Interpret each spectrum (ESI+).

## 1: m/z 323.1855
165.0912 100 C10H13O2+ loss of C8H14O3 / 239.1280 20 C13H19O4+ loss of C5H8O / 291.1594 20 C17H23O4+ loss of CH4O / 323.1851 19 C18H27O5+ precursor / 235.0967 13 C13H15O4+ loss of C5H12O / 99.0441 10 C5H7O2+ / 207.1018 7 C12H15O3+ loss of C6H12O2 / 263.1632 5 / 123.0806 3
Result: C18H27O5+; most likely C18H26O5 as [M+H]+. No structure assigned. tR 9.9 min.

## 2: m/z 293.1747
275.1644 100 C17H23O3+ loss of H2O / 229.1590 90 C16H21O+ loss of CH2O2 + H2O / 247.1695 69 C16H23O2+ loss of CH2O2 / 293.1750 60 C17H25O4+ precursor / 149.0963 52 C10H13O+ loss of C7H12O3 / 201.1639 45 C15H21+ loss of C2H4O4 / 257.1538 37 C17H21O2+ loss of 2 H2O / 191.1068 20 C12H15O2+ loss of C5H10O2 / 219.1019 18 C13H15O3+ loss of C4H10O / 215.1434 18 C15H19O+ loss of C2H6O3 / 107.0856 16 C8H11+ loss of C9H14O4 / 159.1170 16 C12H15+ loss of C5H10O4 / 187.1482 14 C14H19+ loss of C3H6O4 / 161.1326 13 C12H17+ loss of C5H8O4 / 199.1483 12 C15H19+ loss of C2H6O4 / 233.1176 12 C14H17O3+ loss of C3H8O / 189.1276 11 C13H17O+ loss of C4H8O3 / 145.1014 10 C11H13+ loss of C6H12O4 / 231.1745 10 C16H23O+ loss of CH2O3 / 187.1120 10 C13H15O+ loss of C4H10O3 / 175.1118 9 C12H15O+ loss of C5H10O3 / 121.1012 9 C9H13+ loss of C8H12O4 / 133.1013 9 C10H13+ loss of C7H12O4 / 249.1852 8 C16H25O2+ loss of CO2 / 203.1796 8 C15H23+ loss of C2H2O4 / 213.1639 7 C16H21+ loss of CH4O4 / 173.0963 7 C12H13O+ loss of C5H12O3 / 119.0856 7 C9H11+ loss of C8H14O4 / 233.1533 6 C15H21O2+ loss of C2H4O2 / 147.1169 6 C11H15+ loss of C6H10O4 / 95.0856 5 C7H11+ loss of C10H14O4 / 209.0812 5 C11H13O4+ loss of C6H12 / 173.1326 5 C13H17+ loss of C4H8O4 / 163.1118 5 C11H15O+ loss of C6H10O3 / 165.0913 4 C10H13O2+ loss of C7H12O2 / 135.0805 4 C9H11O+ loss of C8H14O3
Result: The ion is C17H25O4+. tR 9.9 min.

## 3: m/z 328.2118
283.1906 100 C16H27O4+ loss of CH3NO / 311.1855 59 C17H27O5+ loss of NH3 / 181.1224 39 C11H17O2+ loss of C6H13NO3 / 265.1801 36 C16H25O3+ loss of CH5NO2 / 149.0962 25 C10H13O+ loss of C7H17NO4 / 191.1067 21 / 328.2121 20 C17H30NO5+ precursor / 135.1169 10 C10H15+ loss of C7H15NO5 / 163.1118 6 C11H15O+ loss of C6H15NO4 / 209.1173 6 C12H17O3+ loss of C5H13NO2 / 275.1642 4 / 247.1694 3 / 229.1589 2 / 293.1749 2 / 97.0649 2
Result: The ion is C17H30NO5+. tR 9.9 min.

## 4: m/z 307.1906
275.1646 100 C17H23O3+ loss of CH4O / 307.1904 63 C18H27O4+ precursor / 233.1175 55 C14H17O3+ loss of C4H10O / 247.1698 31 C16H23O2+ loss of C2H4O2 / 97.0650 29 C6H9O+ / 250.0838 23 / 205.1224 22 C13H17O2+ loss of C5H10O2 / 115.0392 22 C5H7O3+ loss of C13H20O / 173.0964 21 C12H13O+ loss of C6H14O3 / 191.1069 20 C12H15O2+ loss of C6H12O2 / 187.1120 18 C13H15O+ loss of C5H12O3 / 149.0963 17 C10H13O+ loss of C8H14O3 / 219.1019 17 C13H15O3+ loss of C5H12O / 289.1803 17 C18H25O3+ loss of H2O / 251.1279 17 C14H19O4+ loss of C4H8 / 109.1014 15 C8H13+ loss of C10H14O4 / 107.0856 15 C8H11+ / 229.1590 14 C16H21O+ loss of C2H6O3 / 177.0913 14 C11H13O2+ loss of C7H14O2 / 145.1013 13 C11H13+ loss of C7H14O4 / 159.1171 13 C12H15+ loss of C6H12O4 / 121.1013 12 C9H13+ loss of C9H14O4 / 81.0700 12 C6H9+ / 95.0856 12 C7H11+ / 93.0700 11 C7H9+ / 137.0964 11 C9H13O+ loss of C9H14O3 / 85.0651 10 C5H9O+ / 119.0856 10 C9H11+ loss of C9H16O4 / 133.1012 10 C10H13+ loss of C8H14O4 / 257.1540 10 C17H21O2+ loss of CH6O2 / 261.1862 9 / 109.0650 9 C7H9O+ loss of C11H18O3 / 219.1744 9 C15H23O+ loss of C3H4O3 / 105.0700 9 C8H9+ / 211.1483 9 C16H19+ loss of C2H8O4 / 289.2164 9
Result: The ion is C18H27O4+. tR 10.0 min.

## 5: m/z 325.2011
209.1172 100 C12H17O3+ loss of C6H12O2 / 237.1121 92 C13H17O4+ loss of C5H12O / 269.1383 18 C14H21O5+ loss of C4H8 / 153.0546 8 C8H9O3+ loss of C10H20O2 / 293.1747 8 C17H25O4+ loss of CH4O / 181.0495 5 C9H9O4+ loss of C9H20O / 191.1066 5 C12H15O2+ loss of C6H14O3 / 111.0440 5 C6H7O2+ / 325.2009 4 C18H29O5+ precursor / 115.0389 3 / 219.1015 3 / 181.1223 3 / 251.1278 3
Result: Best ion formula, uncertain: C18H29O5+. tR 10.0 min.

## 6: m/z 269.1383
209.1173 100 C12H17O3+ loss of C2H4O2 / 237.1123 40 C13H17O4+ loss of CH4O / 153.0547 14 C8H9O3+ loss of C6H12O2 / 111.0441 10 C6H7O2+ loss of C8H14O3 / 191.1067 8 C12H15O2+ loss of C2H6O3 / 115.0390 6 C5H7O3+ loss of C9H14O2 / 181.0496 5 C9H9O4+ loss of C5H12O / 181.1223 5 C11H17O2+ loss of C3H4O3 / 219.1017 3 / 163.1118 3 / 125.0598 3 / 269.1383 3 C14H21O5+ precursor / 251.1278 2
Result: The ion is C14H21O5+. tR 10.0 min.

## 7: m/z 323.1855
323.1849 100 C18H27O5+ precursor / 291.1589 43 C17H23O4+ loss of CH4O / 305.1745 38 C18H25O4+ loss of H2O / 245.1534 13 C16H21O2+ loss of C2H6O3 / 249.1119 12 C14H17O4+ loss of C4H10O / 239.1276 11 C13H19O4+ loss of C5H8O / 207.1014 7 C12H15O3+ loss of C6H12O2 / 231.1378 7 C15H19O2+ loss of C3H8O3 / 161.0960 4 C11H13O+ loss of C7H14O4 / 217.1585 4 C15H21O+ loss of C3H6O4 / 235.0964 4 C13H15O4+ loss of C5H12O / 199.1478 3 C15H19+ loss of C3H8O5 / 189.0908 3 C12H13O2+ loss of C6H14O3 / 191.1064 3 C12H15O2+ loss of C6H12O3 / 203.1064 3 C13H15O2+ loss of C5H12O3 / 273.1482 3 C17H21O3+ loss of CH6O2 / 119.0854 3 C9H11+ / 147.0802 2 C10H11O+ loss of C8H16O4 / 179.1064 2 C11H15O2+ loss of C7H12O3 / 247.1691 2 C16H23O2+ loss of C2H4O3 / 133.1010 2 / 217.0860 1 / 205.1221 1 / 175.1479 1 / 185.1323 1 / 175.0752 1 / 265.1433 1 / 165.0908 1 / 219.1378 1 / 83.0492 1 / 175.1116 1 / 105.0697 1
Result: The ion is C18H27O5+. tR 10.0 min.

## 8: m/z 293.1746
237.1124 100 C13H17O4+ loss of C4H8 / 209.1174 71 C12H17O3+ loss of C5H8O / 181.0496 28 C9H9O4+ loss of C8H16 / 191.1067 19 C12H15O2+ loss of C5H10O2 / 153.0547 14 C8H9O3+ loss of C9H16O / 219.1019 11 C13H15O3+ loss of C4H10O / 111.0441 8 C6H7O2+ loss of C11H18O2 / 265.1798 6 C16H25O3+ loss of CO / 293.1763 5 C17H25O4+ precursor / 195.1017 5 C11H15O3+ loss of C6H10O / 181.1222 5 C11H17O2+ loss of C6H8O2 / 163.0391 4 / 125.0599 4 / 163.1119 3 / 149.0962 3 / 111.0804 2 / 139.0755 2
Result: The ion is C17H25O4+. tR 10.0 min.

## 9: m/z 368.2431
323.1856 100 C18H27O5+ loss of C2H7N / 291.1594 19 C17H23O4+ loss of C3H11NO / 305.1751 16 C18H25O4+ loss of C2H9NO / 221.1174 8 C13H17O3+ loss of C7H17NO2 / 85.0286 6 C4H5O2+ / 239.1279 4 C13H19O4+ loss of C7H15NO / 245.1539 3 / 249.1123 3 / 237.1123 2 / 207.1017 2
Result: The ion is C20H34NO5+. tR 10.1 min.

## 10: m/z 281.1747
119.0857 100 C9H11+ loss of C7H14O4 / 121.1013 46 C9H13+ loss of C7H12O4 / 151.1120 36 C10H15O+ loss of C6H10O3 / 137.0963 24 C9H13O+ loss of C7H12O3 / 85.1014 22 C6H13+ loss of C10H12O4 / 179.1069 21 C11H15O2+ loss of C5H10O2 / 263.2008 19 / 249.1490 19 C15H21O3+ loss of CH4O / 133.0649 16 C9H9O+ loss of C7H16O3 / 197.1172 15 C11H17O3+ loss of C5H8O / 95.0856 14 C7H11+ loss of C9H14O4 / 109.1013 14 C8H13+ loss of C8H12O4 / 165.0914 14 C10H13O2+ loss of C6H12O2 / 81.0702 14 C6H9+ / 147.0807 14 C10H11O+ loss of C6H14O3 / 107.0856 13 C8H11+ loss of C8H14O4 / 93.0700 13 C7H9+ loss of C9H16O4 / 133.1013 12 C10H13+ loss of C6H12O4 / 91.0544 12 C7H7+ loss of C9H18O4 / 125.0963 12 C8H13O+ loss of C8H12O3 / 281.1757 11 C16H25O4+ precursor / 171.1171 11 C13H15+ loss of C3H10O4 / 225.1118 11 C12H17O4+ loss of C4H8 / 135.1170 11 C10H15+ loss of C6H10O4 / 123.0804 10 C8H11O+ loss of C8H14O3 / 123.1169 10 C9H15+ loss of C7H10O4 / 147.1171 10 C11H15+ loss of C5H10O4 / 105.0700 10 C8H9+ loss of C8H16O4 / 221.1557 9 / 149.0964 8 C10H13O+ loss of C6H12O3 / 161.1329 8 C12H17+ loss of C4H8O4 / 207.1373 7 C13H19O2+ loss of C3H6O2 / 263.1653 7 C16H23O3+ loss of H2O / 189.1276 7 C13H17O+ loss of C3H8O3 / 161.0962 7 C11H13O+ loss of C5H12O3 / 157.1013 6
Result: The ion is C16H25O4+. tR 10.1 min.

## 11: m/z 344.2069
165.0911 100 C10H13O2+ loss of C7H17NO4 / 193.0859 85 / 225.1122 37 C12H17O4+ loss of C5H13NO2 / 149.0962 25 C10H13O+ loss of C7H17NO5 / 107.0855 24 C8H11+ / 179.1067 21 C11H15O2+ loss of C6H15NO4 / 121.1012 19 C9H13+ / 119.0856 10 C9H11+ / 181.1223 8 C11H17O2+ loss of C6H13NO4 / 207.1016 7 / 147.0805 6 C10H11O+ loss of C7H19NO5 / 93.0699 4 / 121.0648 3 / 135.1168 3 / 175.0754 3 / 105.0699 2
Result: C17H30NO6+; most likely C17H26O6 as [M+NH4]+. No structure assigned. tR 10.1 min.

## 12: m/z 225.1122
165.0912 100 C10H13O2+ loss of C2H4O2 / 107.0856 42 C8H11+ loss of C4H6O4 / 119.0857 35 C9H11+ loss of C3H6O4 / 121.1013 33 C9H13+ loss of C3H4O4 / 149.0963 22 C10H13O+ loss of C2H4O3 / 147.0806 18 C10H11O+ loss of C2H6O3 / 193.0861 15 C11H13O3+ loss of CH4O / 93.0700 14 C7H9+ loss of C5H8O4 / 179.1068 11 C11H15O2+ loss of CH2O2 / 105.0700 10 C8H9+ loss of C4H8O4 / 121.0649 8 C8H9O+ loss of C4H8O3 / 123.0805 6 C8H11O+ loss of C4H6O3 / 137.0962 5 C9H13O+ loss of C3H4O3 / 175.0755 4 C11H11O2+ loss of CH6O2 / 91.0543 4 C7H7+ loss of C5H10O4 / 135.1169 4 C10H15+ loss of C2H2O4 / 79.0545 3 / 109.0649 3 / 151.0755 3 / 139.0391 2 / 109.1014 2
Result: The ion is C12H17O4+. May be an in-source fragment of scan 11. tR 10.1 min.

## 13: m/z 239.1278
151.0392 100 C8H7O3+ loss of C5H12O / 207.1018 82 C12H15O3+ loss of CH4O / 179.1069 55 C11H15O2+ loss of C2H4O2 / 183.0654 38 C9H11O4+ loss of C4H8 / 239.1283 20 C13H19O4+ precursor / 119.0857 16 C9H11+ loss of C4H8O4 / 137.0962 14 C9H13O+ loss of C4H6O3 / 165.0913 10 C10H13O2+ loss of C3H6O2 / 123.0442 10 C7H7O2+ loss of C6H12O2 / 133.1014 9 C10H13+ loss of C3H6O4 / 151.1119 8 C10H15O+ loss of C3H4O3 / 109.1014 8 C8H13+ loss of C5H6O4 / 95.0856 6 C7H11+ loss of C6H8O4 / 193.1216 6 C12H17O2+ loss of CH2O2 / 107.0857 6 C8H11+ loss of C5H8O4 / 123.0807 6 C8H11O+ loss of C5H8O3 / 121.1014 6 C9H13+ loss of C4H6O4 / 161.0965 6 C11H13O+ loss of C2H6O3 / 95.0492 6 C6H7O+ loss of C7H12O3 / 221.1165 6 C13H17O3+ loss of H2O / 81.0702 5 C6H9+ loss of C7H10O4 / 179.1414 5 / 123.1169 5 C9H15+ loss of C4H4O4 / 105.0699 4 C8H9+ loss of C5H10O4 / 161.1327 4 C12H17+ loss of CH2O4 / 93.0700 4 / 85.0649 4 / 109.0652 4 / 147.1168 3 / 169.1015 3 / 207.1373 3 / 135.1171 2 / 83.0494 2 / 85.0286 2 / 109.0287 2 / 165.1277 2
Result: The ion is C13H19O4+. tR 10.2 min.

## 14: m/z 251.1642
251.1644 100 C15H23O3+ precursor / 209.1538 52 C13H21O2+ loss of C2H2O / 153.0912 49 C9H13O2+ loss of C6H10O / 191.1432 39 C13H19O+ loss of C2H4O2 / 205.1589 31 C14H21O+ loss of CH2O2 / 233.1537 29 C15H21O2+ loss of H2O / 193.1225 15 C12H17O2+ loss of C3H6O / 163.1483 12 C12H19+ loss of C3H4O3 / 177.0912 12 C11H13O2+ loss of C4H10O / 173.1326 9 C13H17+ loss of C2H6O3 / 233.1185 7 / 93.0700 6 C7H9+ loss of C8H14O3 / 135.0806 5 C9H11O+ loss of C6H12O2 / 111.0805 5 C7H11O+ loss of C8H12O2 / 187.1483 5 C14H19+ loss of CH2O2 + H2O / 149.0962 5 C10H13O+ loss of C5H10O2 / 175.1118 4 C12H15O+ loss of C3H8O2 / 145.1013 4 C11H13+ loss of C4H10O3 / 125.0962 4 C8H13O+ loss of C7H10O2 / 121.1013 3 C9H13+ loss of C6H10O3 / 107.0856 3 C8H11+ loss of C7H12O3 / 95.0492 3 C6H7O+ loss of C9H16O2 / 195.1018 3 C11H15O3+ loss of C4H8 / 133.1012 2 C10H13+ loss of C5H10O3 / 131.0856 2 C10H11+ loss of C5H12O3 / 147.1170 2 C11H15+ loss of C4H8O3 / 137.0598 2 C8H9O2+ loss of C7H14O / 219.1015 2 / 191.1078 2 / 135.1169 2 / 115.0392 2 / 149.1325 1 / 95.0857 1 / 139.0754 1 / 173.0967 1
Result: C15H23O3+; most likely C15H22O3 as [M+H]+. No structure assigned. tR 10.2 min.

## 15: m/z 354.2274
281.1386 100 C15H21O5+ loss of C4H11N / 249.1124 57 / 165.0548 24 C9H9O3+ loss of C10H23NO2 / 113.0599 16 C6H9O2+ / 319.1906 10 C19H27O4+ loss of H2O + NH3 / 337.2017 9 C19H29O5+ loss of NH3 / 221.1177 8 C13H17O3+ loss of C6H15NO2 / 305.1749 7 C18H25O4+ loss of CH7NO / 161.0963 6 C11H13O+ loss of C8H19NO4 / 354.2266 5 C19H32NO5+ precursor / 221.1529 4 / 235.1326 4 / 203.1072 3 / 85.0648 3 / 133.1012 2 / 193.0497 2 / 319.2274 2 / 107.0856 2 / 119.0859 2 / 95.0857 2 / 287.2007 2 / 197.0809 2
Result: C19H32NO5+; most likely C19H28O5 as [M+NH4]+. No structure assigned. tR 10.2 min.

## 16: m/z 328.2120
195.1018 100 C11H15O3+ loss of C6H15NO2 / 227.1280 67 C12H19O4+ loss of C5H11NO / 149.0963 21 C10H13O+ loss of C7H17NO4 / 177.0912 20 C11H13O2+ loss of C6H17NO3 / 167.1069 11 C10H15O2+ loss of C7H15NO3 / 181.1225 11 C11H17O2+ loss of C6H13NO3 / 83.0493 9 C5H7O+ / 209.1174 8 C12H17O3+ loss of C5H13NO2 / 211.1331 8 C12H19O3+ loss of C5H11NO2 / 121.1013 7 C9H13+ / 199.1329 6 C11H19O3+ loss of C6H11NO2 / 223.0969 6 / 267.1959 5 C16H27O3+ loss of CH3NO2 / 255.1230 5 C13H19O5+ loss of C4H11N / 135.0806 4 C9H11O+ loss of C8H19NO4 / 155.0702 4 / 133.1013 4 / 107.0855 3 / 115.0392 3
Result: The ion is C17H30NO5+. tR 10.2 min.

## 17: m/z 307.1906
229.1590 100 C16H21O+ loss of C2H6O3 / 289.1803 69 C18H25O3+ loss of H2O / 257.1538 68 C17H21O2+ loss of CH6O2 / 215.1433 44 C15H19O+ loss of C3H8O3 / 163.1119 32 C11H15O+ loss of C7H12O3 / 187.1483 32 C14H19+ loss of C4H8O4 / 191.1068 29 C12H15O2+ loss of C6H12O2 / 247.1696 29 C16H23O2+ loss of C2H4O2 / 149.0963 22 C10H13O+ loss of C8H14O3 / 173.0963 20 C12H13O+ loss of C6H14O3 / 201.0913 19 / 307.1909 17 C18H27O4+ precursor / 115.0391 16 C5H7O3+ loss of C13H20O / 145.1013 14 C11H13+ loss of C7H14O4 / 95.0856 13 C7H11+ / 275.1645 13 C17H23O3+ loss of CH4O / 159.1170 12 C12H15+ loss of C6H12O4 / 261.1855 11 C17H25O2+ loss of CH2O2 / 109.1013 11 C8H13+ loss of C10H14O4 / 201.1639 10 C15H21+ loss of C3H6O4 / 81.0701 10 C6H9+ / 219.1017 9 C13H15O3+ loss of C5H12O / 107.0856 8 C8H11+ / 119.0856 7 C9H11+ loss of C9H16O4 / 211.1483 7 C16H19+ loss of C2H8O4 / 133.1013 7 C10H13+ loss of C8H14O4 / 233.1173 7 C14H17O3+ loss of C4H10O / 83.0857 7 C6H11+ / 121.1013 7 C9H13+ loss of C9H14O4 / 173.1327 6 C13H17+ loss of C5H10O4 / 149.1326 6 C11H17+ loss of C7H10O4 / 187.1124 6 C13H15O+ loss of C5H12O3 / 135.1170 6 C10H15+ loss of C8H12O4 / 123.1169 6 C9H15+ loss of C9H12O4 / 233.1536 6 C15H21O2+ loss of C3H6O2 / 201.1278 6 C14H17O+ loss of C4H10O3
Result: The ion is C18H27O4+. tR 10.2 min.

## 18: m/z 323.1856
291.1597 100 C17H23O4+ loss of CH4O / 263.1645 81 C16H23O3+ loss of C2H4O2 / 221.1538 70 C14H21O2+ loss of C4H6O3 / 207.1017 55 C12H15O3+ loss of C6H12O2 / 165.0912 50 C10H13O2+ loss of C8H14O3 / 323.1867 45 C18H27O5+ precursor / 189.0912 23 C12H13O2+ loss of C6H14O3 / 235.0968 20 C13H15O4+ loss of C5H12O / 239.1278 16 C13H19O4+ loss of C5H8O / 81.0701 11 C6H9+ / 109.1013 10 C8H13+ / 175.0755 10 C11H11O2+ loss of C7H16O3 / 95.0856 10 C7H11+ / 119.0857 9 C9H11+ / 133.1014 9 C10H13+ loss of C8H14O5 / 305.1757 9 C18H25O4+ loss of H2O / 115.0392 9 C5H7O3+ / 179.1068 9 C11H15O2+ loss of C7H12O3 / 137.0962 9 C9H13O+ loss of C9H14O4 / 245.1540 8 C16H21O2+ loss of C2H6O3 / 121.1013 8 C9H13+ / 231.1387 8 C15H19O2+ loss of C3H8O3 / 107.0857 8 C8H11+ / 291.1940 8 / 221.1207 8 / 305.2119 7 / 161.0965 7 C11H13O+ loss of C7H14O4 / 93.0701 7 C7H9+ / 145.1014 6 C11H13+ loss of C7H14O5 / 123.0807 6 C8H11O+ / 105.0700 6 C8H9+ / 193.1225 5 C12H17O2+ loss of C6H10O3 / 203.1432 5 C14H19O+ loss of C4H8O4 / 147.0808 5 C10H11O+ loss of C8H16O4 / 135.1170 5 C10H15+ loss of C8H12O5 / 273.1853 5
Result: The ion is C18H27O5+. tR 10.3 min.

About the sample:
Source given for the study: Ocean Environmental Samples
Instrument: Q Exactive
Run details: method: Q Exactive LC-MS
Title: 220420 PlumesBlooms EnvMetabOrbi
